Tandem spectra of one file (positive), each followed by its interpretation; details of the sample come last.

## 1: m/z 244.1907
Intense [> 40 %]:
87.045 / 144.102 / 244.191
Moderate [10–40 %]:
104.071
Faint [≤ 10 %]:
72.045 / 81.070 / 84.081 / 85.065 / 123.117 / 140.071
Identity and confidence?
C13H26NO3+; most likely C13H25NO3 as [M+H]+. No structure assigned. Estimated probability 0.98. RT = 2.7 min.
Assigned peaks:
  m/z 244.191 C13H26NO3+ precursor
  m/z 144.102 C7H14NO2+
  m/z 123.117 C9H15+
  m/z 104.071 C4H10NO2+
  m/z 87.045 C4H7O2+
  m/z 85.065 C5H9O+
Structure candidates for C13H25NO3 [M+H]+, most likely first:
  CC(=O)OCCN1C(C)(C)CC(O)CC1(C)C (in silico) 13%
  CC1(C)CC(O)CC(C)(C)N1CCCC(=O)O 6%
  not listed 81%

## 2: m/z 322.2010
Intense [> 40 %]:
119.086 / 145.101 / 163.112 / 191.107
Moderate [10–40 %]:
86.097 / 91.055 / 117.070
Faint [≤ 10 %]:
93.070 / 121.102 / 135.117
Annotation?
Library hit: CFA-L-isoleucine; C18H27NO4; [M+H]+; CCC1C=C(C(=O)NC(C(=O)O)C(C)CC)C2CCC(=O)C2C1. Ambiguous: CCC1CC2C(=O)CCC2C(C(=O)N=C(C(=O)O)C(C)CC)C1 fits too. RT = 2.2 min.
Assigned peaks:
  m/z 191.107 C12H15O2+
  m/z 163.112 C11H15O+
  m/z 145.101 C11H13+
  m/z 135.117 C10H15+
  m/z 121.102 C9H13+
  m/z 119.086 C9H11+
  m/z 117.070 C9H9+
  m/z 93.070 C7H9+
  m/z 91.055 C7H7+
  m/z 86.097 C5H12N+

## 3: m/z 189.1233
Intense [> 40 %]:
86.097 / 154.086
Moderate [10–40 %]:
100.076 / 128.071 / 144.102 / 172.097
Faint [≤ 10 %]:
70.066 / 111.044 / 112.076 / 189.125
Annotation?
Ion formula C8H17N2O3+; adduct and structure open. Estimated probability 1.00. RT = 2.3 min.
Assigned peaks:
  m/z 189.125 C8H17N2O3+ precursor
  m/z 172.097 C8H14NO3+ loss of NH3
  m/z 154.086 C8H12NO2+ loss of H2O + NH3
  m/z 144.102 C7H14NO2+ loss of CH3NO
  m/z 128.071 C6H10NO2+ loss of C2H7NO
  m/z 112.076 C6H10NO+ loss of C2H7NO2
  m/z 111.044 C6H7O2+ loss of C2H10N2O
  m/z 100.076 C5H10NO+ loss of C3H7NO2
  m/z 86.097 C5H12N+
  m/z 70.066 C4H8N+

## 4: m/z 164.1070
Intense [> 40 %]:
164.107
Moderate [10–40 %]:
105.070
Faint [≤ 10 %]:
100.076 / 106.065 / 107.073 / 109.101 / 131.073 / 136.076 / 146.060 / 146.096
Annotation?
C10H14NO+; most likely C10H13NO as [M+H]+. No structure assigned. Estimated probability 0.97. RT = 2.1 min.
Assigned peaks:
  m/z 164.107 C10H14NO+ precursor
  m/z 146.096 C10H12N+ loss of H2O
  m/z 136.076 C8H10NO+ loss of C2H4
  m/z 131.073 C9H9N+•
  m/z 109.101 C8H13+ loss of C2HNO
  m/z 107.073 C7H9N+•
  m/z 106.065 C7H8N+ loss of C3H6O
  m/z 105.070 C8H9+ loss of C2H5NO
  m/z 100.076 C5H10NO+ loss of C5H4
Structure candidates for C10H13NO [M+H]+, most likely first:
  N-(2,4-Dimethylphenyl)acetamide, CC(=O)Nc1ccc(C)cc1C 30%
  N-(2,6-Dimethylphenyl)acetamide, CC(=O)Nc1c(C)cccc1C 5%
  not listed 65%

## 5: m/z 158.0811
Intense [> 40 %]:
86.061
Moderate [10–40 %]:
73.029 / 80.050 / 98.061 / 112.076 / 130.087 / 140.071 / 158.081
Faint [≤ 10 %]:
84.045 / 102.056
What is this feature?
Ion formula C7H12NO3+; adduct and structure open. Estimated probability 1.00. RT = 2.2 min.
Assigned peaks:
  m/z 158.081 C7H12NO3+ precursor
  m/z 140.071 C7H10NO2+ loss of H2O
  m/z 130.087 C6H12NO2+ loss of CO
  m/z 112.076 C6H10NO+ loss of CH2O2
  m/z 102.056 C4H8NO2+ loss of C3H4O
  m/z 98.061 C5H8NO+ loss of C2H4O2
  m/z 86.061 C4H8NO+ loss of C3H4O2
  m/z 84.045 C4H6NO+ loss of C3H6O2
  m/z 80.050 C5H6N+ loss of C2H6O3
  m/z 73.029 C3H5O2+ loss of C4H7NO

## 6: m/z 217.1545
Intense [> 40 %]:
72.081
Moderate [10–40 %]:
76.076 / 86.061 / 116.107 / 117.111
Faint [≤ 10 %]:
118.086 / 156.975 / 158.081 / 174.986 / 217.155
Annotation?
C10H21N2O3+; most likely C10H20N2O3 as [M+H]+. No structure assigned. Estimated probability 0.95. RT = 2.5 min.
Assigned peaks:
  m/z 217.155 C10H21N2O3+ precursor
  m/z 158.081 C7H12NO3+ loss of C3H9N
  m/z 116.107 C6H14NO+
  m/z 86.061 C4H8NO+
  m/z 76.076 C3H10NO+
  m/z 72.081 C4H10N+

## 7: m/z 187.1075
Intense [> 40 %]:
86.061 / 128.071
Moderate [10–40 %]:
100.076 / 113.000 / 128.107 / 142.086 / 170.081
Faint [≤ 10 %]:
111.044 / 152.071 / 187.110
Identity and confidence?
Ion formula C8H15N2O3+; adduct and structure open. Estimated probability 0.99. RT = 2.2 min.
Assigned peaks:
  m/z 187.110 C8H15N2O3+ precursor
  m/z 170.081 C8H12NO3+ loss of NH3
  m/z 152.071 C8H10NO2+ loss of H2O + NH3
  m/z 142.086 C7H12NO2+ loss of CH3NO
  m/z 128.107 C7H14NO+ loss of CHNO2
  m/z 128.071 C6H10NO2+ loss of C2H5NO
  m/z 111.044 C6H7O2+ loss of C2H8N2O
  m/z 100.076 C5H10NO+ loss of C3H5NO2
  m/z 86.061 C4H8NO+

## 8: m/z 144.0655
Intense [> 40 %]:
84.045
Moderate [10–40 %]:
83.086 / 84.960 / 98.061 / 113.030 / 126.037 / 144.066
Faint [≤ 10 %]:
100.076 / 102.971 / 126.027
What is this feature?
Ion formula C6H10NO3+; adduct and structure open. Estimated probability 0.99. RT = 2.6 min.
Assigned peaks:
  m/z 144.066 C6H10NO3+ precursor
  m/z 100.076 C5H10NO+ loss of CO2
  m/z 98.061 C5H8NO+ loss of CH2O2
  m/z 84.045 C4H6NO+ loss of C2H4O2

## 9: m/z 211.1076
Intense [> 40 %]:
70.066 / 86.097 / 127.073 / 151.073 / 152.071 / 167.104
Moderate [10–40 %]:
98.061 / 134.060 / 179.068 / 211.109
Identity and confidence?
Ion formula C10H15N2O3+; adduct and structure open. Estimated probability 0.93. RT = 2.6 min.
Assigned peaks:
  m/z 211.109 C10H15N2O3+ precursor
  m/z 152.071 C8H10NO2+ loss of C2H5NO
  m/z 134.060 C8H8NO+ loss of C2H7NO2
  m/z 98.061 C5H8NO+
  m/z 86.097 C5H12N+
  m/z 70.066 C4H8N+

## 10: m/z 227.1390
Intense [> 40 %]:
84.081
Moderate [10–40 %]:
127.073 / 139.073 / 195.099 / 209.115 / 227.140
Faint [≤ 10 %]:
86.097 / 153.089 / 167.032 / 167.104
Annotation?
C11H19N2O3+; most likely C11H18N2O3 as [M+H]+. No structure assigned. Estimated probability 0.95. RT = 2.0 min.
Assigned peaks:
  m/z 227.140 C11H19N2O3+ precursor
  m/z 86.097 C5H12N+
  m/z 84.081 C5H10N+
Structure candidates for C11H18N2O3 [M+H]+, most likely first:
  CN1CCCC1C(=O)N1CCCC1C(=O)O (in silico) 17%
  CN1CCCC1C(=O)C1(C(=O)O)CCCN1 3%
  not listed 80%

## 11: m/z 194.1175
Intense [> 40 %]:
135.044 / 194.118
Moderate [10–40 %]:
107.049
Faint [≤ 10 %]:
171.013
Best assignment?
Ion formula C11H16NO2+; adduct and structure open. Estimated probability 0.99. RT = 0.7 min.
Assigned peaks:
  m/z 194.118 C11H16NO2+ precursor
  m/z 135.044 C8H7O2+ loss of C3H9N
  m/z 107.049 C7H7O+ loss of C4H9NO

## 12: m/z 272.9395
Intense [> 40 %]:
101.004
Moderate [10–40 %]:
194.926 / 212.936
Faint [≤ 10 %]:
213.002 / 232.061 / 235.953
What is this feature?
Not annotated. RT = 1.4 min

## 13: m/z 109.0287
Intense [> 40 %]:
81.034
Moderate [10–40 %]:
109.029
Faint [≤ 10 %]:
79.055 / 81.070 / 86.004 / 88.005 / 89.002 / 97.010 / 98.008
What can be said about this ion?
Ion formula C6H5O2+; adduct and structure open. Estimated probability 1.00. RT = 0.7 min.
Assigned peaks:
  m/z 109.029 C6H5O2+ precursor
  m/z 81.034 C5H5O+ loss of CO
Structure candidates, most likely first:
  1,4-benzoquinone, O=C1C=CC(=O)C=C1 as [M+H]+ 23%
  1,2-Benzoquinone, O=C1C=CC=CC1=O as [M+H]+ 15%
  5-Hydroxymethyl-2-furancarboxaldehyde, O=Cc1ccc(CO)o1 as [M+H-H2O]+ 14%
  Pyrogallol, Oc1cccc(O)c1O as [M+H-H2O]+ 4%
  Hydroxyquinol, Oc1ccc(O)c(O)c1 as [M+H-H2O]+ 3%
  not listed 41%

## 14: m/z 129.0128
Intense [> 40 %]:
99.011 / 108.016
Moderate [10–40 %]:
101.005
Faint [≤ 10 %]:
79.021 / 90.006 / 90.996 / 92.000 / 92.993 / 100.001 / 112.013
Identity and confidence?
Unknown. RT = 1.3 min

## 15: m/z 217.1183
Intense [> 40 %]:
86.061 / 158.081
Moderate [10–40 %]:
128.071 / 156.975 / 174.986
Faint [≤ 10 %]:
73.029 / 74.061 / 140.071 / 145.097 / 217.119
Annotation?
Ion formula C9H17N2O4+; adduct and structure open. Likely class: Carboxylic acids and derivatives. Estimated probability 1.00. RT = 2.1 min.
Assigned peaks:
  m/z 217.119 C9H17N2O4+ precursor
  m/z 158.081 C7H12NO3+ loss of C2H5NO
  m/z 140.071 C7H10NO2+ loss of C2H7NO2
  m/z 128.071 C6H10NO2+ loss of C3H7NO2
  m/z 86.061 C4H8NO+
  m/z 73.029 C3H5O2+

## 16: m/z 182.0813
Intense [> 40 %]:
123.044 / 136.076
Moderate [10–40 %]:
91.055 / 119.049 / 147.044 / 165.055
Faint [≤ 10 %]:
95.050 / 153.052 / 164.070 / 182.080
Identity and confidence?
Ion formula C9H12NO3+; adduct and structure open. Likely class: Carboxylic acids and derivatives. Estimated probability 1.00. RT = 2.1 min.
Assigned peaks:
  m/z 182.080 C9H12NO3+ precursor
  m/z 165.055 C9H9O3+ loss of NH3
  m/z 164.070 C9H10NO2+ loss of H2O
  m/z 147.044 C9H7O2+ loss of H2O + NH3
  m/z 136.076 C8H10NO+ loss of CH2O2
  m/z 123.044 C7H7O2+ loss of C2H5NO
  m/z 119.049 C8H7O+ loss of CH5NO2
  m/z 95.050 C6H7O+ loss of C3H5NO2
  m/z 91.055 C7H7+ loss of C2H5NO3

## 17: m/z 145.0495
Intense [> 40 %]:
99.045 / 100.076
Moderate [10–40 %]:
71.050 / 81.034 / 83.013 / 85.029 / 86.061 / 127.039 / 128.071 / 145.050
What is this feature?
Ion formula C6H9O4+; adduct and structure open. Estimated probability 1.00. RT = 2.1 min.
Assigned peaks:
  m/z 145.050 C6H9O4+ precursor
  m/z 127.039 C6H7O3+ loss of H2O
  m/z 99.045 C5H7O2+ loss of CH2O2
  m/z 85.029 C4H5O2+ loss of C2H4O2
  m/z 83.013 C4H3O2+ loss of C2H6O2
  m/z 81.034 C5H5O+ loss of CH2O2 + H2O
  m/z 71.050 C4H7O+ loss of C2H2O3

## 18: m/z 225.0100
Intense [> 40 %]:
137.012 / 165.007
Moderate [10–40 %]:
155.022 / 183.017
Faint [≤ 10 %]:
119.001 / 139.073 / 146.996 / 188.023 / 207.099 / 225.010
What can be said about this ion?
Tentative composition C7H10KN2O2S+. Estimated probability 0.85. RT = 1.3 min.
Assigned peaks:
  m/z 225.010 C7H10KN2O2S+ precursor
  m/z 165.007 C5H6KN2O2+ loss of C2H4S
  m/z 155.022 C4H8KN2O2+ loss of C3H2S
  m/z 146.996 C5H4KN2O+ loss of C2H6OS
  m/z 137.012 C4H6KN2O+ loss of C3H4OS
  m/z 119.001 C4H4KN2+

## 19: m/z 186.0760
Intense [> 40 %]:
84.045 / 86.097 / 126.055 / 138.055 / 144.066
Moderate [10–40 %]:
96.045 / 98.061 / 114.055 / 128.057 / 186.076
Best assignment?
Ion formula C8H12NO4+; adduct and structure open. Estimated probability 1.00. RT = 2.0 min.
Assigned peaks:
  m/z 186.076 C8H12NO4+ precursor
  m/z 144.066 C6H10NO3+ loss of C2H2O
  m/z 138.055 C7H8NO2+ loss of CH4O2
  m/z 126.055 C6H8NO2+ loss of C2H4O2
  m/z 114.055 C5H8NO2+ loss of C3H4O2
  m/z 98.061 C5H8NO+ loss of C3H4O3
  m/z 96.045 C5H6NO+ loss of C3H6O3
  m/z 86.097 C5H12N+ loss of C3O4
  m/z 84.045 C4H6NO+

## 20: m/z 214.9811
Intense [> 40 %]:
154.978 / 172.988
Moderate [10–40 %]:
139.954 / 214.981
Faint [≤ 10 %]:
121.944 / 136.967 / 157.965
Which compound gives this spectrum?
Unassigned. RT = 1.3 min

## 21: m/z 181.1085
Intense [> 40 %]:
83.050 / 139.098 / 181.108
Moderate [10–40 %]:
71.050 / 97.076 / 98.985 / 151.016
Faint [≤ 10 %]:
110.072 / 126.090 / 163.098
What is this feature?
Ion formula C8H13N4O+; adduct and structure open. Estimated probability 1.00. RT = 2.3 min.
Assigned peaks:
  m/z 181.108 C8H13N4O+ precursor
  m/z 163.098 C8H11N4+ loss of H2O
  m/z 139.098 C6H11N4+ loss of C2H2O
  m/z 110.072 C5H8N3+ loss of C3H5NO
  m/z 97.076 C5H9N2+ loss of C3H4N2O
  m/z 83.050 C5H7O+ loss of C3H6N4
  m/z 71.050 C4H7O+

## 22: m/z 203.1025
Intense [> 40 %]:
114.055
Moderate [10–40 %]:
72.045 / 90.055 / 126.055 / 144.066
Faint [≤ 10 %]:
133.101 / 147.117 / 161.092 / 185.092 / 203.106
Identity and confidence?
C8H15N2O4+; most likely C8H14N2O4 as [M+H]+. No structure assigned. Likely class: Carboxylic acids and derivatives. Estimated probability 0.94. RT = 2.4 min.
Assigned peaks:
  m/z 185.092 C8H13N2O3+ loss of H2O
  m/z 161.092 C6H13N2O3+ loss of C2H2O
  m/z 144.066 C6H10NO3+ loss of C2H5NO
  m/z 126.055 C6H8NO2+ loss of C2H7NO2
  m/z 114.055 C5H8NO2+ loss of C3H7NO2
  m/z 90.055 C3H8NO2+
  m/z 72.045 C3H6NO+
Structure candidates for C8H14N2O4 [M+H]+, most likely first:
  3-(3-acetamidopropanoylamino)propanoic acid, CC(=O)NCCC(=O)NCCC(=O)O 48%
  not listed 52%

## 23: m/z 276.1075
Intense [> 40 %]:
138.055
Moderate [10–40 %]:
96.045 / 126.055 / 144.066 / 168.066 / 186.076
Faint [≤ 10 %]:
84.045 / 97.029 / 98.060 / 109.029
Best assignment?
Ion formula C11H18NO7+; adduct and structure open. Estimated probability 1.00. RT = 2.4 min.
Assigned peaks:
  m/z 186.076 C8H12NO4+ loss of C3H6O3
  m/z 168.066 C8H10NO3+
  m/z 144.066 C6H10NO3+
  m/z 138.055 C7H8NO2+
  m/z 126.055 C6H8NO2+
  m/z 98.060 C5H8NO+
  m/z 96.045 C5H6NO+
  m/z 84.045 C4H6NO+

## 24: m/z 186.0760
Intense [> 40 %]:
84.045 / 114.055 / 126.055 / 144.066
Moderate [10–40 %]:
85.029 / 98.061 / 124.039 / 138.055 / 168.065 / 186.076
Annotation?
Ion formula C8H12NO4+; adduct and structure open. Estimated probability 1.00. RT = 0.6 min.
Assigned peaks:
  m/z 186.076 C8H12NO4+ precursor
  m/z 168.065 C8H10NO3+ loss of H2O
  m/z 144.066 C6H10NO3+ loss of C2H2O
  m/z 138.055 C7H8NO2+ loss of CH4O2
  m/z 126.055 C6H8NO2+ loss of C2H4O2
  m/z 124.039 C6H6NO2+ loss of C2H6O2
  m/z 114.055 C5H8NO2+ loss of C3H4O2
  m/z 98.061 C5H8NO+ loss of C3H4O3
  m/z 85.029 C4H5O2+
  m/z 84.045 C4H6NO+

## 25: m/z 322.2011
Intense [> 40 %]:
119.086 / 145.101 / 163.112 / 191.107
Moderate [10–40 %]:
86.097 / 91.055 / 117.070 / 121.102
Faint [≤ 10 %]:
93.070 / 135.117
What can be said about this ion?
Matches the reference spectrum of CFA-L-isoleucine. Formula C18H27NO4, ion [M+H]+, structure CCC1C=C(C(=O)NC(C(=O)O)C(C)CC)C2CCC(=O)C2C1. The isomer CCC1CC2C(=O)CCC2C(C(=O)N=C(C(=O)O)C(C)CC)C1 fits about as well. RT = 2.6 min.
Assigned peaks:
  m/z 191.107 C12H15O2+
  m/z 163.112 C11H15O+
  m/z 145.101 C11H13+
  m/z 135.117 C10H15+
  m/z 121.102 C9H13+
  m/z 119.086 C9H11+
  m/z 117.070 C9H9+
  m/z 93.070 C7H9+
  m/z 91.055 C7H7+
  m/z 86.097 C5H12N+

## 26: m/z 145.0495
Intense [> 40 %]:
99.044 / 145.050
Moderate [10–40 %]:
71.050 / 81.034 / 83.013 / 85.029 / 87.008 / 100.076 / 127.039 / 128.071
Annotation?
Ion formula C6H9O4+; adduct and structure open. Estimated probability 1.00. RT = 1.6 min.
Assigned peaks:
  m/z 145.050 C6H9O4+ precursor
  m/z 127.039 C6H7O3+ loss of H2O
  m/z 99.044 C5H7O2+ loss of CH2O2
  m/z 87.008 C3H3O3+ loss of C3H6O
  m/z 85.029 C4H5O2+ loss of C2H4O2
  m/z 83.013 C4H3O2+ loss of C2H6O2
  m/z 81.034 C5H5O+ loss of CH2O2 + H2O
  m/z 71.050 C4H7O+ loss of C2H2O3

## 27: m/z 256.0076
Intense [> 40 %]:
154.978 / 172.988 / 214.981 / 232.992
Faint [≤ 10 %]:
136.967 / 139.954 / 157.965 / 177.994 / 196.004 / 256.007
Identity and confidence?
Unknown. RT = 1.4 min

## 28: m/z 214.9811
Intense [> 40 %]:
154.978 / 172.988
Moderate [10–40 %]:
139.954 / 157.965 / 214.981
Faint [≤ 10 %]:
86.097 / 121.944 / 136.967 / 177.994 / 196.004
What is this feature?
Unassigned. RT = 1.7 min

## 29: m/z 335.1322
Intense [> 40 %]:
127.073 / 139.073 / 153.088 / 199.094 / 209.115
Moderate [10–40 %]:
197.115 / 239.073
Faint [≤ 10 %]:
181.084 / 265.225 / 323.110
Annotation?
Unknown. RT = 1.9 min

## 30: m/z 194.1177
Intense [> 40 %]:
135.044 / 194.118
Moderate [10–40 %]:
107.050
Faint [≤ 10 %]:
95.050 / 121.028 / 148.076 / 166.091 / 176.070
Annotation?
Ion formula C11H16NO2+; adduct and structure open. Estimated probability 1.00. RT = 2.1 min.
Assigned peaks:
  m/z 194.118 C11H16NO2+ precursor
  m/z 135.044 C8H7O2+ loss of C3H9N
  m/z 107.050 C7H7O+ loss of C4H9NO

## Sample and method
Organism listed for the study: Streptomyces
MS platform: Q Exactive
Extract: methanol
Dataset: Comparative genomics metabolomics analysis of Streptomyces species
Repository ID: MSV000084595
